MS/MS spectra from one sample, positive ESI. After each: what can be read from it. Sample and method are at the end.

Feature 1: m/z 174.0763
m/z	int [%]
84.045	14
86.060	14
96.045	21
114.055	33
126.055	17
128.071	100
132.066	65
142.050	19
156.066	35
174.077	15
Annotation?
Ion C7H12NO4+, likely [M+H]+ of C7H11NO4; structure open. Estimated probability 0.99. RT = 0.9 min.
Assigned peaks: 174.077 C7H12NO4+ (precursor); 156.066 C7H10NO3+ (loss of H2O); 142.050 C6H8NO3+ (loss of CH4O); 132.066 C5H10NO3+ (loss of C2H2O); 128.071 C6H10NO2+ (loss of CH2O2); 126.055 C6H8NO2+ (loss of CH4O2); 114.055 C5H8NO2+ (loss of C2H4O2); 96.045 C5H6NO+ (loss of C2H6O3); 86.060 C4H8NO+ (loss of C3H4O3); 84.045 C4H6NO+ (loss of C3H6O3)

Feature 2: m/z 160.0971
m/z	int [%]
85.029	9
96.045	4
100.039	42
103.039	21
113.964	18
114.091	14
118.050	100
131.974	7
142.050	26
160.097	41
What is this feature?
Ion formula C7H14NO3+; adduct and structure open. Estimated probability 1.00. RT = 0.9 min.
Assigned peaks: 160.097 C7H14NO3+ (precursor); 118.050 C4H8NO3+ (loss of C3H6); 114.091 C6H12NO+ (loss of CH2O2); 103.039 C4H7O3+ (loss of C3H7N); 100.039 C4H6NO2+ (loss of C3H8O); 96.045 C5H6NO+ (loss of C2H8O2); 85.029 C4H5O2+ (loss of C3H9NO)

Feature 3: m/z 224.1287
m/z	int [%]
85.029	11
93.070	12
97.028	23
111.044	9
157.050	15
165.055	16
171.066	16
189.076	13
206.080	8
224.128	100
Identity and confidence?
Ion formula C12H18NO3+; adduct and structure open. Estimated probability 0.91. RT = 0.8 min.
Assigned peaks: 224.128 C12H18NO3+ (precursor); 165.055 C9H9O3+ (loss of C3H9N); 111.044 C6H7O2+ (loss of C6H11NO); 97.028 C5H5O2+ (loss of C7H13NO); 93.070 C7H9+ (loss of C5H9NO3); 85.029 C4H5O2+ (loss of C8H13NO)

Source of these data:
Source given for the study: environmental samples
MS platform: Q Exactive
Study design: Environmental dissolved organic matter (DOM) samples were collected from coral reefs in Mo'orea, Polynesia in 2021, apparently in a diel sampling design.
Material: reef water dissolved organic matter
Setting: coral reef
Dataset: Moorea2021 Diel PearlJam Recharge
